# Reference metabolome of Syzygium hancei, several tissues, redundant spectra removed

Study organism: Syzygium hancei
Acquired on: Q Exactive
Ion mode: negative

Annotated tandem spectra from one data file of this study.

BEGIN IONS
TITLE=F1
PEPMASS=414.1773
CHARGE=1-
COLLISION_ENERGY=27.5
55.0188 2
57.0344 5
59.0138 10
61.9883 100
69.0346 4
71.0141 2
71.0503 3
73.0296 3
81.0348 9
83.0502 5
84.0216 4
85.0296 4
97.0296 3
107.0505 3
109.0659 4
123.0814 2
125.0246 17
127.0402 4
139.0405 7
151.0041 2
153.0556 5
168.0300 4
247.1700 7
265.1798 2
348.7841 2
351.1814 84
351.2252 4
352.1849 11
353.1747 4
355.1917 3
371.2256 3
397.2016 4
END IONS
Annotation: Formula only (level 4): ion C19H28NO9-; adduct uncertain.
Peak formulas, by exact mass: 57.0344 = C3H5O- | 59.0138 = C2H3O2- | 69.0346 = C4H5O- | 81.0348 = C5H5O- | 83.0502 = C5H7O- | 125.0246 = C6H5O3- | 139.0405 = C7H7O3- | 153.0556 = C8H9O3- | 168.0300 = C7H6NO4- | 247.1700 = C16H23O2- loss of C3H5NO7

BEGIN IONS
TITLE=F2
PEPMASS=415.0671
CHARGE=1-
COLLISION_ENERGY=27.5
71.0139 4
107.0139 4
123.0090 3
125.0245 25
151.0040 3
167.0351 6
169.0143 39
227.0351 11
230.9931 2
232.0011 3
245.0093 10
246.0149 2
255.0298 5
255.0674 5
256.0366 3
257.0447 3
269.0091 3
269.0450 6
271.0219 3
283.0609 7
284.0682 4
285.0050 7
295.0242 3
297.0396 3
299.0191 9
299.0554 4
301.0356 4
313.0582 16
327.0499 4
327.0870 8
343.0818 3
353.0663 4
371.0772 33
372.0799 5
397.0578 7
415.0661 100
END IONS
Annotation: Ion C20H15O10-, likely [M-H]- of C20H16O10; structure open. Confidence 0.95.
Peak formulas, by exact mass: 71.0139 = C3H3O2- | 125.0245 = C6H5O3- | 167.0351 = C8H7O4- | 169.0143 = C7H5O5- | 227.0351 = C13H7O4- loss of C7H8O6 | 255.0674 = C15H11O4- loss of C5H4O6 | 283.0609 = C16H11O5- loss of C4H4O5 | 301.0356 = C15H9O7- loss of C5H6O3 | 327.0870 = C18H15O6- loss of C2O4 | 371.0772 = C19H15O8- loss of CO2 | 397.0578 = C20H13O9- loss of H2O | 415.0661 = C20H15O10- (precursor)

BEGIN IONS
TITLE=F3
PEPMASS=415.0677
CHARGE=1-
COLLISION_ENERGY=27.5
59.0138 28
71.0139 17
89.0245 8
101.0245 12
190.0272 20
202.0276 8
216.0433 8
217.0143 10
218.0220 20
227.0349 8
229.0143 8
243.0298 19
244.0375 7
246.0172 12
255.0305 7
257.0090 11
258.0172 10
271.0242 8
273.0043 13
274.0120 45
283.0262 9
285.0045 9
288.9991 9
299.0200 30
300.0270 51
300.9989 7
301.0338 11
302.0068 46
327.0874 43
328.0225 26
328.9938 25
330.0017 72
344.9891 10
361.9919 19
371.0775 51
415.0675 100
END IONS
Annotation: Ion C20H15O10-, likely [M-H]- of C20H16O10; structure open. Confidence 0.97.
Peak formulas, by exact mass: 59.0138 = C2H3O2- | 71.0139 = C3H3O2- | 89.0245 = C3H5O3- | 101.0245 = C4H5O3- | 190.0272 = C10H6O4-• | 202.0276 = C11H6O4-• | 216.0433 = C12H8O4-• | 218.0220 = C11H6O5-• | 227.0349 = C13H7O4- loss of C7H8O6 | 243.0298 = C13H7O5- loss of C7H8O5 | 327.0874 = C18H15O6- loss of C2O4 | 371.0775 = C19H15O8- loss of CO2 | 415.0675 = C20H15O10- (precursor)

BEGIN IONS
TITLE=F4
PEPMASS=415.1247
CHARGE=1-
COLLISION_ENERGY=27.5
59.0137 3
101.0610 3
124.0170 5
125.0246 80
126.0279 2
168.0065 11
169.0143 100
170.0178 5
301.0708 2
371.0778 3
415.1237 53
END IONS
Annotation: Ion C18H23O11-, likely [M-H]- of C18H24O11; structure open. Confidence 1.00.
Peak formulas, by exact mass: 125.0246 = C6H5O3- | 168.0065 = C7H4O5-• | 169.0143 = C7H5O5- | 415.1237 = C18H23O11- (precursor)

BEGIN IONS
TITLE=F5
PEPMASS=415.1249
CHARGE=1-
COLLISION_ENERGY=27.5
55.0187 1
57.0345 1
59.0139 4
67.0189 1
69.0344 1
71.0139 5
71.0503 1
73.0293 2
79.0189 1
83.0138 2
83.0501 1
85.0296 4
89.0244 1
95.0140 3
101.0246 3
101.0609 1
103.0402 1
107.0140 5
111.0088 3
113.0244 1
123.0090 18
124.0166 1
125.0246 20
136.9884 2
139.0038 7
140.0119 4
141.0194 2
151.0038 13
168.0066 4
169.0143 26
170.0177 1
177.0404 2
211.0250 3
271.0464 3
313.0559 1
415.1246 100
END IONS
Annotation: Ion C18H23O11-, likely [M-H]- of C18H24O11; structure open. Confidence 1.00.
Peak formulas, by exact mass: 59.0139 = C2H3O2- | 67.0189 = C4H3O- | 71.0139 = C3H3O2- | 73.0293 = C3H5O2- | 79.0189 = C5H3O- | 83.0138 = C4H3O2- | 85.0296 = C4H5O2- | 89.0244 = C3H5O3- | 95.0140 = C5H3O2- | 101.0246 = C4H5O3- | 101.0609 = C5H9O2- | 103.0402 = C4H7O3- | 111.0088 = C5H3O3- | 113.0244 = C5H5O3- | 125.0246 = C6H5O3- | 140.0119 = C6H4O4-• | 141.0194 = C6H5O4- | 168.0066 = C7H4O5-• | 169.0143 = C7H5O5- | 177.0404 = C6H9O6- | 211.0250 = C9H7O6- | 271.0464 = C11H11O8- loss of C7H12O3 | 415.1246 = C18H23O11- (precursor)

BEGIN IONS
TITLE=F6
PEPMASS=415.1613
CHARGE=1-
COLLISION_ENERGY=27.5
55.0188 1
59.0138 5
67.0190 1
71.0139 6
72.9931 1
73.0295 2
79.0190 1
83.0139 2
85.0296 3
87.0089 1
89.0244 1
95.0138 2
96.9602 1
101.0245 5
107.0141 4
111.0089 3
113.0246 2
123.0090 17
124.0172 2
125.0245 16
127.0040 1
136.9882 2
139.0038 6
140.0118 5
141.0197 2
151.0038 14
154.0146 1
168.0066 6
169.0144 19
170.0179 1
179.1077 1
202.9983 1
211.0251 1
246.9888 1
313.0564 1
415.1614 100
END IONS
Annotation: Ion C19H27O10-, likely [M-H]- of C19H28O10; structure open. Class: Fatty Acyls. Confidence 0.99.
Peak formulas, by exact mass: 55.0188 = C3H3O- | 59.0138 = C2H3O2- | 67.0190 = C4H3O- | 71.0139 = C3H3O2- | 72.9931 = C2HO3- | 73.0295 = C3H5O2- | 79.0190 = C5H3O- | 83.0139 = C4H3O2- | 85.0296 = C4H5O2- | 87.0089 = C3H3O3- | 89.0244 = C3H5O3- | 95.0138 = C5H3O2- | 101.0245 = C4H5O3- | 111.0089 = C5H3O3- | 113.0246 = C5H5O3- | 124.0172 = C6H4O3-• | 125.0245 = C6H5O3- | 127.0040 = C5H3O4- | 140.0118 = C6H4O4-• | 141.0197 = C6H5O4- | 168.0066 = C7H4O5-• | 169.0144 = C7H5O5- | 179.1077 = C11H15O2- | 211.0251 = C9H7O6- | 313.0564 = C13H13O9- loss of C6H14O | 415.1614 = C19H27O10- (precursor)
Ranked candidates for C19H28O10 [M-H]-: CCCCCCOC1OC(COC(=O)c2cc(O)c(O)c(O)c2)C(O)C(O)C1O (in silico) (0.09) | CCCCCCOC1OC(CO)C(O)C(O)C1OC(=O)c1cc(O)c(O)c(O)c1 (in silico) (0.03) | something else (0.88)

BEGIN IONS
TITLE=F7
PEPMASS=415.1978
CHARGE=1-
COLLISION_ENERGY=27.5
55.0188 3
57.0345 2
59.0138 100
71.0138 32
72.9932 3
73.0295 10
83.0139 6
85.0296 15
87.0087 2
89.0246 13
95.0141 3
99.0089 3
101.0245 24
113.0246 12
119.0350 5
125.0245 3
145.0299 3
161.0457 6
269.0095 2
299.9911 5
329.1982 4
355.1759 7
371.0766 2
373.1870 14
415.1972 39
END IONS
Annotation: Ion C20H31O9-, likely [M-H]- of C20H32O9; structure open. Confidence 0.97.
Peak formulas, by exact mass: 59.0138 = C2H3O2- | 71.0138 = C3H3O2- | 73.0295 = C3H5O2- | 83.0139 = C4H3O2- | 85.0296 = C4H5O2- | 89.0246 = C3H5O3- | 101.0245 = C4H5O3- | 113.0246 = C5H5O3- | 119.0350 = C4H7O4- | 161.0457 = C6H9O5- | 355.1759 = C18H27O7- loss of C2H4O2 | 373.1870 = C18H29O8- loss of C2H2O | 415.1972 = C20H31O9- (precursor)

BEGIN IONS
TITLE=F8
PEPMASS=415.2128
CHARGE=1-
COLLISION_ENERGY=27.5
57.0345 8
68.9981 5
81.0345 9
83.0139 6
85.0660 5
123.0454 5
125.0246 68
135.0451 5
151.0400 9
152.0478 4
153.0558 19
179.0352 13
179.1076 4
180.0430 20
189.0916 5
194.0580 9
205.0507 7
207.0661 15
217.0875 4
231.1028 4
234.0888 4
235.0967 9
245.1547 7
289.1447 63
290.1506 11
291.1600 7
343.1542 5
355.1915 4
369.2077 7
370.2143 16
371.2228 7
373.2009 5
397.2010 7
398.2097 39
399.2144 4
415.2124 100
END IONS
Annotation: Ion formula C24H31O6-; adduct and structure open. Confidence 1.00.
Peak formulas, by exact mass: 57.0345 = C3H5O- | 68.9981 = C3HO2- | 81.0345 = C5H5O- | 83.0139 = C4H3O2- | 85.0660 = C5H9O- | 123.0454 = C7H7O2- | 125.0246 = C6H5O3- | 135.0451 = C8H7O2- | 151.0400 = C8H7O3- | 153.0558 = C8H9O3- | 179.0352 = C9H7O4- | 179.1076 = C11H15O2- | 180.0430 = C9H8O4-• | 189.0916 = C12H13O2- | 194.0580 = C10H10O4-• | 205.0507 = C11H9O4- | 207.0661 = C11H11O4- | 217.0875 = C13H13O3- loss of C11H18O3 | 231.1028 = C14H15O3- loss of C10H16O3 | 245.1547 = C16H21O2- loss of C8H10O4 | 289.1447 = C17H21O4- loss of C7H10O2 | 291.1600 = C17H23O4- loss of C7H8O2 | 355.1915 = C22H27O4- loss of C2H4O2 | 369.2077 = C23H29O4- loss of CH2O2 | 371.2228 = C23H31O4- loss of CO2 | 398.2097 = C24H30O5-• | 415.2124 = C24H31O6- (precursor)

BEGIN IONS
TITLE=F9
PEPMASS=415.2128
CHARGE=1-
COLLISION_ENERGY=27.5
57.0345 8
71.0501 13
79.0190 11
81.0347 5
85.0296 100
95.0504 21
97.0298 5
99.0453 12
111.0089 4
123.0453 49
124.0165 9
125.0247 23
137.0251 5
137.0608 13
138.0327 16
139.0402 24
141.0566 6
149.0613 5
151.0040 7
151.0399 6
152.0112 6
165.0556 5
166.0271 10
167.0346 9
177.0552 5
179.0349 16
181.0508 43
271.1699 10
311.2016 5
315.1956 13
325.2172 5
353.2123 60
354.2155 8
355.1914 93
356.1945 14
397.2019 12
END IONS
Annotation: Ion formula C24H31O6-; adduct and structure open. Confidence 1.00.
Peak formulas, by exact mass: 57.0345 = C3H5O- | 71.0501 = C4H7O- | 79.0190 = C5H3O- | 81.0347 = C5H5O- | 85.0296 = C4H5O2- | 95.0504 = C6H7O- | 97.0298 = C5H5O2- | 99.0453 = C5H7O2- | 111.0089 = C5H3O3- | 123.0453 = C7H7O2- | 125.0247 = C6H5O3- | 137.0251 = C7H5O3- | 137.0608 = C8H9O2- | 138.0327 = C7H6O3-• | 139.0402 = C7H7O3- | 141.0566 = C7H9O3- | 149.0613 = C9H9O2- | 151.0399 = C8H7O3- | 165.0556 = C9H9O3- | 167.0346 = C8H7O4- | 177.0552 = C10H9O3- | 179.0349 = C9H7O4- | 181.0508 = C9H9O4- | 271.1699 = C18H23O2- loss of C6H8O4 | 311.2016 = C21H27O2- loss of C3H4O4 | 325.2172 = C22H29O2- loss of C2H2O4 | 353.2123 = C23H29O3- loss of CH2O3 | 355.1914 = C22H27O4- loss of C2H4O2 | 397.2019 = C24H29O5- loss of H2O

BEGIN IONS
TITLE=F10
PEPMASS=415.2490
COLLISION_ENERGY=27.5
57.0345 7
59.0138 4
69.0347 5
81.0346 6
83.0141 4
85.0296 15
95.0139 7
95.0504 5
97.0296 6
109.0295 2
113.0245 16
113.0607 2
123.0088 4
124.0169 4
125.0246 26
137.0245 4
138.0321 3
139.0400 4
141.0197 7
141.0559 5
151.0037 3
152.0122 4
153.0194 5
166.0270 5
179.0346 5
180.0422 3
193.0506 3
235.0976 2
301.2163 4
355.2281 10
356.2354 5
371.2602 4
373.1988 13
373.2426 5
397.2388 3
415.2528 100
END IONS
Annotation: Not annotated.

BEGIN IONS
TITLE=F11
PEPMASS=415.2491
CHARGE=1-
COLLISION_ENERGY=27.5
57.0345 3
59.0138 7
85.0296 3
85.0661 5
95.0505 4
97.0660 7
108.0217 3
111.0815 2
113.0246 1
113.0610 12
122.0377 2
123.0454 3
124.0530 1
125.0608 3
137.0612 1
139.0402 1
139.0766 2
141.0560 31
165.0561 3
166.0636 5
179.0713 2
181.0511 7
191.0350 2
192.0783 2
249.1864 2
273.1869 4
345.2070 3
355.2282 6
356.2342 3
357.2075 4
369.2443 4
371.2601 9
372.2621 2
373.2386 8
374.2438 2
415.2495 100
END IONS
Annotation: Ion formula C25H35O5-; adduct and structure open. Confidence 0.99.
Peak formulas, by exact mass: 57.0345 = C3H5O- | 59.0138 = C2H3O2- | 85.0296 = C4H5O2- | 85.0661 = C5H9O- | 95.0505 = C6H7O- | 97.0660 = C6H9O- | 108.0217 = C6H4O2-• | 111.0815 = C7H11O- | 113.0246 = C5H5O3- | 113.0610 = C6H9O2- | 123.0454 = C7H7O2- | 125.0608 = C7H9O2- | 137.0612 = C8H9O2- | 139.0402 = C7H7O3- | 139.0766 = C8H11O2- | 141.0560 = C7H9O3- | 165.0561 = C9H9O3- | 166.0636 = C9H10O3-• | 179.0713 = C10H11O3- | 181.0511 = C9H9O4- | 191.0350 = C10H7O4- | 249.1864 = C16H25O2- loss of C9H10O3 | 273.1869 = C18H25O2- loss of C7H10O3 | 345.2070 = C21H29O4- loss of C4H6O | 355.2282 = C23H31O3- loss of C2H4O2 | 357.2075 = C22H29O4- loss of C3H6O | 369.2443 = C24H33O3- loss of CH2O2 | 371.2601 = C24H35O3- loss of CO2 | 373.2386 = C23H33O4- loss of C2H2O | 415.2495 = C25H35O5- (precursor)

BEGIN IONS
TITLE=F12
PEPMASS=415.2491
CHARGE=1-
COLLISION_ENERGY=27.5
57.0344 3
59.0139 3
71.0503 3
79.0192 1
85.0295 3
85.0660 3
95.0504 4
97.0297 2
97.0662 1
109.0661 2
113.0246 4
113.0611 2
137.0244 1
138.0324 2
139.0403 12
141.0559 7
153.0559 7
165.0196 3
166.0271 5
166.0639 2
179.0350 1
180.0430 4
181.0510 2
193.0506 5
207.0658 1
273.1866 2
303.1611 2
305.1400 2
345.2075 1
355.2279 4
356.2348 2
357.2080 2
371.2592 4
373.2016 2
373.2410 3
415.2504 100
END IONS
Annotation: Ion formula C25H35O5-; adduct and structure open. Confidence 0.99.
Peak formulas, by exact mass: 57.0344 = C3H5O- | 59.0139 = C2H3O2- | 71.0503 = C4H7O- | 79.0192 = C5H3O- | 85.0295 = C4H5O2- | 85.0660 = C5H9O- | 95.0504 = C6H7O- | 97.0297 = C5H5O2- | 97.0662 = C6H9O- | 109.0661 = C7H9O- | 113.0246 = C5H5O3- | 113.0611 = C6H9O2- | 137.0244 = C7H5O3- | 138.0324 = C7H6O3-• | 139.0403 = C7H7O3- | 141.0559 = C7H9O3- | 153.0559 = C8H9O3- | 165.0196 = C8H5O4- | 166.0271 = C8H6O4-• | 166.0639 = C9H10O3-• | 179.0350 = C9H7O4- | 180.0430 = C9H8O4-• | 181.0510 = C9H9O4- | 193.0506 = C10H9O4- | 207.0658 = C11H11O4- | 273.1866 = C18H25O2- loss of C7H10O3 | 303.1611 = C18H23O4- loss of C7H12O | 305.1400 = C17H21O5- loss of C8H14 | 345.2075 = C21H29O4- loss of C4H6O | 355.2279 = C23H31O3- loss of C2H4O2 | 357.2080 = C22H29O4- loss of C3H6O | 371.2592 = C24H35O3- loss of CO2 | 373.2016 = C22H29O5- loss of C3H6 | 415.2504 = C25H35O5- (precursor)

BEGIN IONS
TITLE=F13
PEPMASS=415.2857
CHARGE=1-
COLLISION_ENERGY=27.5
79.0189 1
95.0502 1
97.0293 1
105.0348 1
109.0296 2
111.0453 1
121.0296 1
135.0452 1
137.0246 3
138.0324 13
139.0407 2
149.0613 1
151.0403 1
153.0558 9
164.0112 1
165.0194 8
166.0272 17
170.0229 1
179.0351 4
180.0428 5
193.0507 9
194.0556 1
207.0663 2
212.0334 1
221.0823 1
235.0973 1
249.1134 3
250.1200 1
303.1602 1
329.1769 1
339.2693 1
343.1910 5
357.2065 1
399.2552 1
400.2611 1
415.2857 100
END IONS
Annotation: Ion formula probably C26H39O4-. Confidence 0.84.
Peak formulas, by exact mass: 79.0189 = C5H3O- | 95.0502 = C6H7O- | 97.0293 = C5H5O2- | 109.0296 = C6H5O2- | 111.0453 = C6H7O2- | 121.0296 = C7H5O2- | 135.0452 = C8H7O2- | 137.0246 = C7H5O3- | 138.0324 = C7H6O3-• | 139.0407 = C7H7O3- | 151.0403 = C8H7O3- | 153.0558 = C8H9O3- | 165.0194 = C8H5O4- | 166.0272 = C8H6O4-• | 179.0351 = C9H7O4- | 180.0428 = C9H8O4-• | 193.0507 = C10H9O4- | 207.0663 = C11H11O4- | 221.0823 = C12H13O4- loss of C14H26 | 235.0973 = C13H15O4- loss of C13H24 | 249.1134 = C14H17O4- loss of C12H22 | 303.1602 = C18H23O4- loss of C8H16 | 329.1769 = C20H25O4- loss of C6H14 | 339.2693 = C24H35O- loss of C2H4O3 | 399.2552 = C25H35O4- loss of CH4 | 415.2857 = C26H39O4- (precursor)
Ranked candidates for C26H40O4 [M-H]-: CCCCCC=CCC=CCCCCCCCC(=O)c1c(O)cc(O)c(C)c1OC (0.10) | something else (0.90)

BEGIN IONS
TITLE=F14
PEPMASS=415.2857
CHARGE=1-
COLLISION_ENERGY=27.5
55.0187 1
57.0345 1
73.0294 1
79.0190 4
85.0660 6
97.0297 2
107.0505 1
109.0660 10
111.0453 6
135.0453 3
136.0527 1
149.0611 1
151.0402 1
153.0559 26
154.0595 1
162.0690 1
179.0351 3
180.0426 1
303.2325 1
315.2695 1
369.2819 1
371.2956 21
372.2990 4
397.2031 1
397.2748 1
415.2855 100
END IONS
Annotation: Ion C26H39O4-, likely [M-H]- of C26H40O4; structure open. Confidence 0.99.
Peak formulas, by exact mass: 55.0187 = C3H3O- | 73.0294 = C3H5O2- | 79.0190 = C5H3O- | 85.0660 = C5H9O- | 97.0297 = C5H5O2- | 107.0505 = C7H7O- | 109.0660 = C7H9O- | 111.0453 = C6H7O2- | 135.0453 = C8H7O2- | 153.0559 = C8H9O3- | 179.0351 = C9H7O4- | 303.2325 = C20H31O2- loss of C6H8O2 | 371.2956 = C25H39O2- loss of CO2 | 415.2855 = C26H39O4- (precursor)
Ranked candidates for C26H40O4 [M-H]-: CCCCCC=CCC=CCCCCCCCC(=O)c1c(O)c(C)c(O)c(C)c1O (in silico) (0.19) | CCCCCCCCCCCCCCC=C1CC(=O)c2c(O)c(C)c(O)c(C)c2O1 (in silico) (0.05) | something else (0.76)

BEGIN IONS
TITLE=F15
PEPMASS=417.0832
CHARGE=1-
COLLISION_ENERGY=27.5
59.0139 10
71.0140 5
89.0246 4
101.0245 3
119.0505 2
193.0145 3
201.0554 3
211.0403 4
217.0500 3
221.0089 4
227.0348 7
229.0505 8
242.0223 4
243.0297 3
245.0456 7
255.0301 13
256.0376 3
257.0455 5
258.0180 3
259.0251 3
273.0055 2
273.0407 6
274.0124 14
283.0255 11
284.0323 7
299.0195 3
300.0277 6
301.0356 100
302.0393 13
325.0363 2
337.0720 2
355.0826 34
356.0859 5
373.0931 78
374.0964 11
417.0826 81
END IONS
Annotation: Ion C20H17O10-, likely [M-H]- of C20H18O10; structure open. Confidence 0.98.
Peak formulas, by exact mass: 59.0139 = C2H3O2- | 71.0140 = C3H3O2- | 89.0246 = C3H5O3- | 227.0348 = C13H7O4- loss of C7H10O6 | 229.0505 = C13H9O4- loss of C7H8O6 | 245.0456 = C13H9O5- loss of C7H8O5 | 257.0455 = C14H9O5- loss of C6H8O5 | 273.0407 = C14H9O6- loss of C6H8O4 | 301.0356 = C15H9O7- loss of C5H8O3 | 355.0826 = C19H15O7- loss of CH2O3 | 373.0931 = C19H17O8- loss of CO2 | 417.0826 = C20H17O10- (precursor)

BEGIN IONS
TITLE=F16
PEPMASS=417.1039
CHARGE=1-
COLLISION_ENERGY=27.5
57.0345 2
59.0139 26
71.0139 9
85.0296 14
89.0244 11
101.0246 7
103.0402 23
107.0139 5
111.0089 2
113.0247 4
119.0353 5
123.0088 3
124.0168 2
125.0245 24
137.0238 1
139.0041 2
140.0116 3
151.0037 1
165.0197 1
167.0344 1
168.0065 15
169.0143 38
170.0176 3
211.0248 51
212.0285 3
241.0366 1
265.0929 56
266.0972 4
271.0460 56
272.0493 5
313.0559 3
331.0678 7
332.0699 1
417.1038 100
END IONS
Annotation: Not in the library, but it fragments like a known compound (COc1cc(C(=O)OCC2OC(OC(C)(C)C(=O)O)C(O)C(O)C2O)cc(OC)c1O) offset by -28.0313 = -C2H4. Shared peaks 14, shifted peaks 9. Likely C17H22O12, observed as [M-H]-. The scaffold is a hypothesis.
Peak formulas, by exact mass: 57.0345 = C3H5O- | 59.0139 = C2H3O2- | 71.0139 = C3H3O2- | 85.0296 = C4H5O2- | 89.0244 = C3H5O3- | 101.0246 = C4H5O3- | 103.0402 = C4H7O3- | 111.0089 = C5H3O3- | 113.0247 = C5H5O3- | 119.0353 = C4H7O4- | 125.0245 = C6H5O3- | 137.0238 = C7H5O3- | 165.0197 = C8H5O4- | 168.0065 = C7H4O5-• | 169.0143 = C7H5O5- | 211.0248 = C9H7O6- | 241.0366 = C10H9O7- loss of C7H12O5 | 265.0929 = C10H17O8- loss of C7H4O4 | 271.0460 = C11H11O8- loss of C6H10O4 | 417.1038 = C17H21O12- (precursor)

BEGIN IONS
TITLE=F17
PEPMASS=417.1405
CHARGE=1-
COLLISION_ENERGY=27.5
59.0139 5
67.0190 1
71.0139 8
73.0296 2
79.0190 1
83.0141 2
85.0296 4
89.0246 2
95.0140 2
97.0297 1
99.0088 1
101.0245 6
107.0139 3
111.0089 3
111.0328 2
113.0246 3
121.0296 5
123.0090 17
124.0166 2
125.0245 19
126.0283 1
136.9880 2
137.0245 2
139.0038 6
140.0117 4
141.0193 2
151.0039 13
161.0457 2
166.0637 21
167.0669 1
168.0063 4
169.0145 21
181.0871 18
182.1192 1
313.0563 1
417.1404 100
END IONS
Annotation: Ion C18H25O11-, likely [M-H]- of C18H26O11; structure open. Class: Fatty Acyls. Confidence 0.98.
Peak formulas, by exact mass: 59.0139 = C2H3O2- | 67.0190 = C4H3O- | 71.0139 = C3H3O2- | 73.0296 = C3H5O2- | 79.0190 = C5H3O- | 83.0141 = C4H3O2- | 85.0296 = C4H5O2- | 89.0246 = C3H5O3- | 95.0140 = C5H3O2- | 97.0297 = C5H5O2- | 99.0088 = C4H3O3- | 101.0245 = C4H5O3- | 111.0089 = C5H3O3- | 113.0246 = C5H5O3- | 121.0296 = C7H5O2- | 125.0245 = C6H5O3- | 137.0245 = C7H5O3- | 140.0117 = C6H4O4-• | 141.0193 = C6H5O4- | 161.0457 = C6H9O5- | 166.0637 = C9H10O3-• | 168.0063 = C7H4O5-• | 169.0145 = C7H5O5- | 181.0871 = C10H13O3- | 313.0563 = C13H13O9- loss of C5H12O2 | 417.1404 = C18H25O11- (precursor)
Ranked candidates for C18H26O11 [M-H]-: CC(O)CC(C)OC1OC(COC(=O)c2cc(O)c(O)c(O)c2)C(O)C(O)C1O (in silico) (0.11) | something else (0.89)

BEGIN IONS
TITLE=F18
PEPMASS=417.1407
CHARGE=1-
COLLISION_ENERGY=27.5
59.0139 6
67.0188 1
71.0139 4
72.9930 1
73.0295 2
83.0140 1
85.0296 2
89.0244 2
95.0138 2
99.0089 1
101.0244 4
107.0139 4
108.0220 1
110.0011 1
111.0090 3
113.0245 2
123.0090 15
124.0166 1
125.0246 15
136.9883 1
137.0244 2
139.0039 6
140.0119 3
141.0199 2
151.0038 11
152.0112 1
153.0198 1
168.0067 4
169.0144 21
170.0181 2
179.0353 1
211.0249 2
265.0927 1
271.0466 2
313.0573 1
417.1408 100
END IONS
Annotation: Ion C18H25O11-, likely [M-H]- of C18H26O11; structure open. Class: Fatty Acyls. Confidence 0.99.
Peak formulas, by exact mass: 59.0139 = C2H3O2- | 67.0188 = C4H3O- | 71.0139 = C3H3O2- | 73.0295 = C3H5O2- | 83.0140 = C4H3O2- | 85.0296 = C4H5O2- | 89.0244 = C3H5O3- | 95.0138 = C5H3O2- | 99.0089 = C4H3O3- | 101.0244 = C4H5O3- | 111.0090 = C5H3O3- | 113.0245 = C5H5O3- | 125.0246 = C6H5O3- | 137.0244 = C7H5O3- | 140.0119 = C6H4O4-• | 141.0199 = C6H5O4- | 153.0198 = C7H5O4- | 168.0067 = C7H4O5-• | 169.0144 = C7H5O5- | 179.0353 = C9H7O4- | 211.0249 = C9H7O6- | 265.0927 = C10H17O8- loss of C8H8O3 | 271.0466 = C11H11O8- loss of C7H14O3 | 313.0573 = C13H13O9- loss of C5H12O2 | 417.1408 = C18H25O11- (precursor)
Ranked candidates for C18H26O11 [M-H]-: CC(O)CC(C)OC1OC(COC(=O)c2cc(O)c(O)c(O)c2)C(O)C(O)C1O (in silico) (0.11) | something else (0.89)
